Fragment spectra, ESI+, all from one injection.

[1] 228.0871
strong (>30%): 210.077 [C10H12NO4+ loss of H2O] 192.066 [C10H10NO3+ loss of 2 H2O]
medium (5-30%): 164.071 [C9H10NO2+ loss of CH2O2 + H2O] 148.076 [C9H10NO+ loss of CH4O4] 228.087 [precursor] 124.040 [C6H6NO2+ loss of C4H8O3] 87.044 [C4H7O2+ loss of C6H7NO3]
Call: Ion C10H14NO5+, likely [M+H]+ of C10H13NO5; structure open. (p = 0.83). It comes off at 104 s.

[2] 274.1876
strong (>30%): 274.188 [precursor] 175.119 [C6H15N4O2+ loss of C5H9NO] 116.071 [C5H10NO2+ loss of C6H14N4O] 72.081 [C4H10N+] 70.066 [C4H8N+]
medium (5-30%): 155.082 [C7H11N2O2+ loss of C4H13N3O] 158.093 [C6H12N3O2+ loss of C5H12N2O] 142.098 [C6H12N3O+ loss of C5H12N2O2] 257.161 [C11H21N4O3+ loss of NH3] 256.130 112.087 [C5H10N3+ loss of C6H14N2O3] 131.082 [C5H11N2O2+ loss of C6H13N3O] 130.098 [C5H12N3O+ loss of C6H12N2O2] 173.092 [C7H13N2O3+ loss of C4H11N3] 115.087 [C5H11N2O+ loss of C6H13N3O2] 132.066 [C5H10NO3+ loss of C6H14N4]
weak (<5%): 86.097 [C5H12N+ loss of C6H12N4O3] 97.076 [C5H9N2+ loss of C6H15N3O3] 239.151 [C11H19N4O2+ loss of H2O + NH3] 74.060 [C3H8NO+] 109.076 [C6H9N2+ loss of C5H15N3O3] 111.092 [C6H11N2+ loss of C5H13N3O3] 83.061 [C4H7N2+ loss of C7H17N3O3] 121.065 [C8H9O+ loss of C3H15N5O2] 84.081 [C5H10N+ loss of C6H14N4O3] 127.050 [C5H7N2O2+ loss of C6H17N3O] 127.087 [C6H11N2O+ loss of C5H13N3O2] 84.045 [C4H6NO+ loss of C7H18N4O2] 114.103 [C5H12N3+ loss of C6H12N2O3] 157.109 [C6H13N4O+ loss of C5H11NO2] 215.139 [C10H19N2O3+ loss of CH5N3]
Call: Ion C11H24N5O3+, likely [M+H]+ of C11H23N5O3; structure open. Class: Carboxylic acids and derivatives. (p = 0.97). It comes off at 104 s.

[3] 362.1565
strong (>30%): 72.081 [C4H10N+] 183.113 [C9H15N2O2+ loss of C5H9NO6] 134.045 [C4H8NO4+] 201.124 [C9H17N2O3+ loss of C5H7NO5] 84.045 [C4H6NO+]
medium (5-30%): 129.102 [C6H13N2O+] 102.055 [C4H8NO2+] 211.108 [C10H15N2O3+ loss of C4H9NO5] 88.040 [C3H6NO2+] 84.081 [C5H10N+] 138.092 [C8H12NO+] 229.119 [C10H17N2O4+ loss of C4H7NO4] 156.102 [C8H14NO2+] 116.034 [C4H6NO3+] 147.077 [C5H11N2O3+] 130.050 [C5H8NO3+] 86.097 [C5H12N+] 74.024 [C2H4NO2+] 202.144 [C10H20NO3+ loss of C4H4N2O5] 155.118 [C8H15N2O+] 130.106
weak (<5%): 70.066 [C4H8N+] 188.111 187.108 [C8H15N2O3+ loss of C6H9NO5]
Call: Ion C14H24N3O8+, likely [M+H]+ of C14H23N3O8; structure open. Class: Polypeptides. (p = 0.96). It comes off at 105 s.
Ranked candidates for C14H23N3O8 [M+H]+: Glu-Val-Asp, CC(C)C(NC(=O)C(N)CCC(=O)O)C(=O)NC(CC(=O)O)C(=O)O (0.48) | something else (0.52)

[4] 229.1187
strong (>30%): 84.045 [C4H6NO+ loss of C6H11NO3] 72.081 [C4H10N+ loss of C6H7NO4] 183.113 [C9H15N2O2+ loss of CH2O2] 118.086 [C5H12NO2+ loss of C5H5NO2]
medium (5-30%): 138.092 [C8H12NO+ loss of C2H5NO3] 229.119 [precursor] 86.097 [C5H12N+ loss of C5H5NO4] 116.071 [C5H10NO2+ loss of C5H7NO2] 155.118 [C8H15N2O+ loss of C2H2O3] 211.080 70.065 [C4H8N+ loss of C6H9NO4]
weak (<5%): 142.087 [C7H12NO2+ loss of C3H5NO2]
Call: Ion formula C10H17N2O4+; adduct and structure open. Class: Carboxylic acids and derivatives. (p = 1.00). It comes off at 105 s.
Ranked candidates for C10H16N2O4 [M+H]+: Pyroglutamylvaline, CC(C)C(NC(=O)C1CCC(=O)N1)C(=O)O (0.29) | 3-(3,6-dioxo-5-propan-2-ylpiperazin-2-yl)propanoic acid, CC(C)C1NC(=O)C(CCC(=O)O)NC1=O (0.07) | something else (0.64)

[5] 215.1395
strong (>30%): 70.066 [C4H8N+ pyrrolinium (proline/pyrrolidine immonium)]
medium (5-30%): 215.140 [precursor] 86.097 [C5H12N+ loss of C5H7NO3] 72.081 [C4H10N+ valine immonium] 116.071 [C5H10NO2+ (*NC(C(=O)O)C(C)C)] 130.050
weak (<5%): 84.045 [C4H6NO+ loss of C6H13NO2]
Call: Neutral formula C10H18N2O3 ([M+H]+); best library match H-Pro-Val-OH, SMILES CC(C)C(NC(=O)C1CCCN1)C(=O)O. Stereochemistry is not determined. Belongs to Carboxylic acids and derivatives. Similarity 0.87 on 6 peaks. It comes off at 106 s.

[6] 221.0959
strong (>30%): 150.059 [C5H12NO2S+ loss of C3H5NO] 104.053 [C4H10NS+ loss of C4H7NO3] 133.032 [C5H9O2S+ loss of C3H8N2O]
medium (5-30%): 127.087 [C6H11N2O+ loss of C2H6O2S] 130.050 173.092 [C7H13N2O3+ loss of CH4S] 175.090 [C7H15N2OS+ loss of CH2O2] 102.055 [C4H8NO2+ loss of C4H9NOS] 84.045
weak (<5%): 221.096 [precursor]
Call: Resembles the [M+H]+ spectrum of Met-C4:0 (CCCC(=O)NC(CCSC)C(=O)O, m/z 220.1002); the precursor differs by +N -CH. That gives C8H16N2O3S ([M+H]+). The scaffold is a hypothesis. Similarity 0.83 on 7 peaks. It comes off at 106 s.

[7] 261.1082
strong (>30%): 86.097 [C5H12N+ loss of C5H5NO6]
medium (5-30%): 137.071 [C7H9N2O+ loss of C3H8O5] 84.045 [C4H6NO+ loss of C6H11NO5] 226.072 [C10H12NO5+ loss of H2O + NH3] 155.082 [C7H11N2O2+ loss of C3H6O4] 130.050 [C5H8NO3+ loss of C5H9NO3] 201.087 [C8H13N2O4+ loss of C2H4O2] 147.077 [C5H11N2O3+ loss of C5H6O3] 148.061 [C5H10NO4+ loss of C5H7NO2] 83.049 [C5H7O+ loss of C5H10N2O5] 95.061 [C5H7N2+ loss of C5H10O6] 139.087 [C7H11N2O+ loss of C3H6O5] 164.071 [C9H10NO2+ loss of CH7NO4] 172.061 [C7H10NO4+ loss of C3H7NO2] 84.081 [C5H10N+ loss of C5H7NO6] 122.060 [C7H8NO+ loss of C3H9NO5] 138.055 [C7H8NO2+ loss of C3H9NO4] 94.065 [C6H8N+ loss of C4H9NO6] 167.082 [C8H11N2O2+ loss of C2H6O4] 102.055 [C4H8NO2+ loss of C6H9NO4] 180.066 [C9H10NO3+ loss of CH7NO3] 87.100 140.071 [C7H10NO2+ loss of C3H7NO4] 100.039 [C4H6NO2+ loss of C6H11NO4] 148.080 72.081 [C4H10N+ loss of C6H7NO6] 150.059 158.064 213.087 [C9H13N2O4+ loss of CH4O2] 90.055 [C3H8NO2+ loss of C7H9NO4] 82.065 [C5H8N+ loss of C5H9NO6] 131.054
weak (<5%): 116.071 [C5H10NO2+ loss of C5H7NO4] 104.053 261.109 [precursor] 72.045 [C3H6NO+ loss of C7H11NO5]
Call: Ion formula probably C10H17N2O6+. Class: Carboxylic acids and derivatives. (p = 0.62). It comes off at 107 s.

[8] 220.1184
strong (>30%): 220.118 [precursor] 84.045 [C4H6NO+ loss of C5H12O4] 174.113 [C8H16NO3+ loss of CH2O2] 156.102 [C8H14NO2+ loss of CH2O2 + H2O] 184.097 [C9H14NO3+ loss of 2 H2O] 110.097 [C7H12N+ loss of C2H6O5] 130.050 [C5H8NO3+ loss of C4H10O2] 138.092 [C8H12NO+ loss of CH6O4]
medium (5-30%): 202.107 [C9H16NO4+ loss of H2O] 102.055 [C4H8NO2+ loss of C5H10O3] 163.006 72.081 [C4H10N+ loss of C5H8O5] 114.055 [C5H8NO2+ loss of C4H10O3] 142.050 [C6H8NO3+ loss of C3H10O2] 86.097 [C5H12N+ loss of C4H6O5] 103.095 160.061 [C6H10NO4+ loss of C3H8O] 174.076 [C7H12NO4+ loss of C2H6O] 102.092 [C5H12NO+ loss of C4H6O4] 192.066 73.065 [C4H9O+ loss of C5H9NO4] 87.100 144.995 148.061 [C5H10NO4+ loss of C4H8O] 88.076 [C4H10NO+ loss of C5H8O4] 84.081 [C5H10N+ loss of C4H8O5] 85.029 [C4H5O2+ loss of C5H13NO3] 96.045 [C5H6NO+ loss of C4H12O4] 85.084 174.059 74.060 [C3H8NO+ loss of C6H10O4] 156.066 [C7H10NO3+ loss of C2H8O2] 184.062 151.977
weak (<5%): 101.023 [C4H5O3+ loss of C5H13NO2] 70.065 [C4H8N+ loss of C5H10O5]
Call: Ion C9H18NO5+, likely [M+H]+ of C9H17NO5; structure open. Class: Carboxylic acids and derivatives. (p = 0.95). It comes off at 107 s.
Ranked candidates for C9H17NO5 [M+H]+: 2-(2-hydroxybutylamino)pentanedioic acid, CCC(O)CNC(CCC(=O)O)C(=O)O (0.11) | CC(O)C(C)NC(CCC(=O)O)C(=O)O (in silico) (0.08) | O=C(O)CCC(NCCCCO)C(=O)O (in silico) (0.03) | something else (0.78)

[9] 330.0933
strong (>30%): 110.072 [C5H8N3+] 156.077 [C6H10N3O2+ loss of C6H6O6]
medium (5-30%): 330.094 [precursor] 284.088 [C11H14N3O6+ loss of CH2O2] 111.055 [C5H7N2O+] 266.077 [C11H12N3O5+ loss of CH2O2 + H2O] 312.083 [C12H14N3O7+ loss of H2O] 70.066 [C4H8N+] 95.061 [C5H7N2+] 83.061 [C4H7N2+] 204.077 [C10H10N3O2+ loss of C2H6O6]
weak (<5%): 93.045 [C5H5N2+] 230.057 [C11H8N3O3+ loss of CH8O5]
Call: Ion C12H16N3O8+, likely [M+H]+ of C12H15N3O8; structure open. Class: Carboxylic acids and derivatives. (p = 0.99). It comes off at 108 s.
Ranked candidates for C12H15N3O8 [M+H]+: O=C(O)CC(O)(CC(=O)NC(Cc1cnc[nH]1)C(=O)O)C(=O)O (in silico) (0.13) | O=C(O)CC(O)(CC(=O)O)C(=O)NC(Cc1cnc[nH]1)C(=O)O (in silico) (0.06) | something else (0.81)

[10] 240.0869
strong (>30%): 240.087 [precursor] 194.082 [C10H12NO3+ loss of CH2O2] 121.065 [C8H9O+ loss of C3H5NO4] 150.055 [C8H8NO2+ loss of C3H6O3]
medium (5-30%): 123.068 72.081 [C4H10N+ loss of C7H4O5] 166.087 [C9H12NO2+ loss of C2H2O3] 84.081 [C5H10N+ loss of C6H4O5]
weak (<5%): 93.070 [C7H9+ loss of C4H5NO5] 86.097 204.066 [C11H10NO3+ loss of 2 H2O] 176.071 [C10H10NO2+ loss of CH2O2 + H2O] 179.155 222.076 [C11H12NO4+ loss of H2O] 82.065 [C5H8N+ loss of C6H6O5] 223.144 148.076 [C9H10NO+ loss of C2H4O4]
Call: Ion C11H14NO5+, likely [M+H]+ of C11H13NO5; structure open. (p = 0.76). It comes off at 109 s.

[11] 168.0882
strong (>30%): 126.066 [C5H8N3O+ loss of CH2N2] 151.062 [C6H7N4O+ loss of NH3]
medium (5-30%): 168.088 [precursor]
Call: Ion C6H10N5O+, likely [M+H]+ of C6H9N5O; structure open. Class: Diazines. (p = 0.99). It comes off at 109 s.

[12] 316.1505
strong (>30%): 116.071 [C5H10NO2+] 70.066 [C4H8N+]
medium (5-30%): 102.055 [C4H8NO2+] 173.093 [C7H13N2O3+ loss of C6H9NO3] 155.082 [C7H11N2O2+ loss of C6H11NO4] 84.045 [C4H6NO+] 201.087 [C8H13N2O4+ loss of C5H9NO2] 142.123 [C8H16NO+ loss of C5H6N2O5]
weak (<5%): 84.081 [C5H10N+]
Call: Ion C13H22N3O6+, likely [M+H]+ of C13H21N3O6; structure open. Class: Polypeptides. (p = 0.99). It comes off at 111 s.
Ranked candidates for C13H21N3O6 [M+H]+: Glu-Ala-Pro, CC(NC(=O)C(N)CCC(=O)O)C(=O)N1CCCC1C(=O)O (0.48) | something else (0.52)

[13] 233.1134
strong (>30%): 72.081 [C4H10N+ loss of C5H7NO5] 88.040 [C3H6NO2+ loss of C6H11NO3] 118.086 [C5H12NO2+ loss of C4H5NO3] 187.108 [C8H15N2O3+ loss of CH2O2] 152.071 [C8H10NO2+ loss of CH7NO3] 127.087 [C6H11N2O+ loss of C3H6O4]
medium (5-30%): 198.076 [C9H12NO4+ loss of H2O + NH3] 86.097 [C5H12N+ loss of C4H5NO5] 173.092 [C7H13N2O3+ loss of C2H4O2] 142.087 [C7H12NO2+ loss of C2H5NO3] 233.113 [precursor] 110.024 [C5H4NO2+ loss of C4H13NO3] 99.092 [C5H11N2+ loss of C4H6O5] 74.060 [C3H8NO+ loss of C6H9NO4] 169.098 [C8H13N2O2+ loss of CH2O2 + H2O] 98.024 [C4H4NO2+ loss of C5H13NO3] 215.103 [C9H15N2O4+ loss of H2O] 170.082 [C8H12NO3+ loss of CH5NO2] 82.065
Call: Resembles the [M+H]+ spectrum of aspartylleucine (CC(C)CC(NC(=O)C(N)CC(=O)O)C(=O)O, m/z 247.1288); the precursor differs by -CH2. That gives C9H16N2O5 ([M+H]+). Reads as one CH2 fewer (demethylated form or lower homolog). The scaffold is a hypothesis. It comes off at 113 s.

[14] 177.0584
strong (>30%): 105.037 [C4H9OS+ loss of C3H4O2]
medium (5-30%): 73.065 [C4H9O+ loss of C3H4O2S] 87.027 [C4H7S+ loss of C3H6O3] 86.990 [C3H3OS+ loss of C4H10O2] 105.001 [C3H5O2S+ loss of C4H8O] 177.055 145.029
weak (<5%): 85.011 [C4H5S+ loss of C3H8O3]
Call: Ion formula C7H13O3S+; adduct and structure open. (p = 0.91). It comes off at 115 s.

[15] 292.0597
strong (>30%): 97.040 [C4H5N2O+ loss of C5H9NO5S] 145.061 [C5H9N2O3+ loss of C4H5NO3S]
medium (5-30%): 124.051 [C5H6N3O+ loss of C4H8O5S] 125.059 [C5H7N3O+•] 81.045 [C4H5N2+] 275.033 [C9H11N2O6S+ loss of NH3] 170.056 [C6H8N3O3+ loss of C3H6O3S] 132.996 [C4H5O3S+ loss of C5H9N3O3] 127.050 [C5H7N2O2+ loss of C4H7NO4S] 117.066 [C4H9N2O2+ loss of C5H5NO4S] 229.028 [C8H9N2O4S+ loss of CH5NO2] 156.023 [C5H6N3OS+ loss of C4H8O5] 126.066 [C5H8N3O+ loss of C4H6O5S] 219.044 [C7H11N2O4S+ loss of C2H3NO2] 138.996 [C5H3N2OS+ loss of C4H11NO5]
weak (<5%): 127.087 [C6H11N2O+ loss of C3H3NO5S] 82.053 84.081 [C5H10N+] 212.201 130.050 [C5H8NO3+ loss of C4H6N2O3S]
Call: Ion C9H14N3O6S+; neutral C9H13N3O6S, RDBE 5; structure open. It comes off at 121 s.

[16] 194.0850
strong (>30%): 105.037 [C4H9OS+ loss of C3H7NO2] 177.058 [C7H13O3S+ loss of NH3] 135.044 194.082 121.065
medium (5-30%): 104.053 [C4H10NS+ loss of C3H6O3] 148.076 166.086 73.065 [C4H9O+ loss of C3H7NO2S] 105.001 [C3H5O2S+ loss of C4H11NO] 87.044 [C4H7O2+ loss of C3H9NOS] 86.097 [C5H12N+ loss of C2H4O3S] 86.990 [C3H3OS+ loss of C4H13NO2] 87.027 [C4H7S+ loss of C3H9NO3] 72.081 [C4H10N+ loss of C3H6O3S] 108.045 [C6H6NO+ loss of CH10O2S] 136.076 175.119 98.060 [C5H8NO+ loss of C2H8O2S] 107.049 [C7H7O+ loss of H9NO2S] 176.071 106.065 [C7H8N+ loss of H8O3S] 146.081 [C6H12NO3+ loss of CH4S] 152.071 131.053 [C6H11OS+ loss of CH5NO2] 83.049 [C5H7O+ loss of C2H9NO2S]
weak (<5%): 120.081 70.066 [C4H8N+ loss of C3H8O3S] 100.076 [C5H10NO+ loss of C2H6O2S] 84.960 80.050 [C5H6N+ loss of C2H10O3S]
Call: Ion C7H16NO3S+, likely [M+H]+ of C7H15NO3S; structure open. Class: Carboxylic acids and derivatives. (p = 0.97). It comes off at 123 s.
Ranked candidates for C7H15NO3S [M+H]+: 2-amino-3-(4-hydroxybutylsulfanyl)propanoic acid, NC(CSCCCCO)C(=O)O (in silico) (0.15) | something else (0.85)

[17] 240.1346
strong (>30%): 95.061 [C5H7N2+ loss of C6H11NO3] 240.135 [precursor]
medium (5-30%): 112.087 [C5H10N3+ loss of C6H8O3] 137.080 222.125 [C11H16N3O2+ loss of H2O] 136.076 [C8H10NO+ loss of C3H8N2O2]
Call: Ion C11H18N3O3+, likely [M+H]+ of C11H17N3O3; structure open. Class: Fatty Acyls. (p = 0.99). It comes off at 125 s.

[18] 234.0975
strong (>30%): 70.066 [C4H8N+ loss of C5H8O6] 116.071 [C5H10NO2+ loss of C4H6O4]
medium (5-30%): 88.076 [C4H10NO+ loss of C5H6O5] 116.017 151.977 188.128 74.024 [C2H4NO2+ loss of C7H12O4] 134.081 [C5H12NO3+ loss of C4H4O3] 162.022 234.096 [precursor] 130.050 144.012
weak (<5%): 86.097 101.023 [C4H5O3+ loss of C5H11NO3] 90.948 84.045 [C4H6NO+ loss of C5H10O5]
Call: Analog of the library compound (CCCNC(CCOC(=O)CCC(=O)O)C(=O)O); mass difference -28.0313, -C2H4. Ion C9H16NO6+, neutral C9H15NO6. The scaffold is a hypothesis. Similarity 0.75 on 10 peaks. It comes off at 128 s.

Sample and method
Source: Solanum lycopersicum
Acquired on: Q Exactive
Preparation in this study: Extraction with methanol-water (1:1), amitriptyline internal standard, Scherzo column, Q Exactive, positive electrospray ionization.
Extract: methanol-water (1:1)
Method: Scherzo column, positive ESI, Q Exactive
Material: Endocarp
Dataset: Tomato Endophyte Positive Mode
MassIVE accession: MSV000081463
